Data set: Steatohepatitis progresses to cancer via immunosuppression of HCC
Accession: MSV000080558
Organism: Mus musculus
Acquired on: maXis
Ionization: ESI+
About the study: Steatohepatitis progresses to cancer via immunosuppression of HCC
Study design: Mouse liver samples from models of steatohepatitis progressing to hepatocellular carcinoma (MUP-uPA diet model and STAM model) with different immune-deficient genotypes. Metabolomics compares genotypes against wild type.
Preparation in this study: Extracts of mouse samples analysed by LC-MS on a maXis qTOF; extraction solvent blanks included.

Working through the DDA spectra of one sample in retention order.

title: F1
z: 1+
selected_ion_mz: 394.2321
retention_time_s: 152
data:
  213.1585: 999  # C11H21N2O2+
  86.0974: 968
  185.1640: 745  # C10H21N2O+
  136.0762: 329  # C8H10NO+
  116.0680: 302
  392.1873: 274
  392.2077: 258
  182.0800: 247  # C9H12NO3+
  394.2333: 243  # C20H32N3O5+ (precursor)
  281.1476: 173  # C14H21N2O4+
  261.1570: 146  # C15H21N2O2+
  214.1600: 144
  215.1343: 121
  166.0847: 115  # C9H12NO2+
  233.1678: 112
  120.0793: 110  # C8H10N+
  216.0868: 105  # C9H14NO5+
  227.1022: 87  # C10H15N2O4+
  375.1538: 73
  276.1708: 71
  277.1503: 71
  360.1601: 70
  249.1261: 69  # C18H17O+
  213.0982: 68
  211.1447: 66  # C11H19N2O2+
  84.0472: 65
  213.1285: 64
  279.1297: 64
  147.1138: 60
  173.0901: 57  # C7H13N2O3+
  243.1401: 57
  249.1542: 57
  110.0732: 57
  147.0807: 57  # C10H11O+
  102.0542: 56  # C4H8NO2+
  84.0845: 55
Result: Ion C20H32N3O5+, likely [M+H]+ of C20H31N3O5; structure open.

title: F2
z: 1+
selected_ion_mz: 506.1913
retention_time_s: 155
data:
  506.1927: 999  # C27H28N3O7+ (precursor)
  315.1315: 963  # C17H19N2O4+
  269.1268: 448  # C16H17N2O2+
  316.1353: 254
  136.0758: 252  # C8H10NO+
  478.1923: 230  # C26H28N3O6+ loss of CO
  254.1145: 209  # C16H16NO2+
  119.0719: 141
  263.1376: 111  # C14H19N2O3+
  489.1675: 109
  504.2754: 98
  433.1762: 95  # C25H25N2O5+ loss of C2H3NO2
  298.1068: 94  # C17H16NO4+
  503.2724: 92
  252.1017: 90  # C16H14NO2+
  146.0593: 88  # C9H8NO+
  137.0804: 87
  120.0793: 81  # C8H10N+
  280.0918: 77  # C12H14N3O5+
  504.2224: 74
  462.1747: 64
  270.1116: 59  # C16H16NO3+
  256.0919: 56  # C10H14N3O5+
  135.0667: 56
  176.0688: 55  # C10H10NO2+
  443.1588: 50  # C26H23N2O5+ loss of CH5NO2
  213.0857: 49  # C9H13N2O4+
  479.1984: 48
  230.1349: 47
  269.1711: 45
  253.1027: 44
  461.1786: 44
  215.1395: 42  # C10H19N2O3+
  219.1443: 42
  116.0672: 41
  286.1092: 41
Result: Ion C27H28N3O7+, likely [M+H]+ of C27H27N3O7; structure open.
Ranked candidates for C27H27N3O7 [M+H]+: NC1Cc2ccc(O)c(c2)Oc2ccc(cc2)CC(C(=O)O)NC(=O)C(Cc2ccc(O)cc2)NC1=O (in silico) 14%; NC1Cc2ccc(cc2)Oc2cc(ccc2O)CC(C(=O)O)N=C(O)C(Cc2ccc(O)cc2)N=C1O (in silico) 3%; other 83%

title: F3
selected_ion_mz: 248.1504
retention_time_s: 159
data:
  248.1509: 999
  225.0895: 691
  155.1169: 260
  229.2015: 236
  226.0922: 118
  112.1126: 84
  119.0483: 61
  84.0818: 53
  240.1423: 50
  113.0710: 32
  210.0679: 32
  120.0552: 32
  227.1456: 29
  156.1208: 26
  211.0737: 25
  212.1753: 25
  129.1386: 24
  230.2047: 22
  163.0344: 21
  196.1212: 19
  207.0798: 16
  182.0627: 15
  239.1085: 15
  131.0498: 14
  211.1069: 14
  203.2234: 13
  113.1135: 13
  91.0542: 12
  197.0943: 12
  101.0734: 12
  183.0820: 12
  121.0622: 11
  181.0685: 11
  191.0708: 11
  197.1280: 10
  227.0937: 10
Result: No confident match or formula.
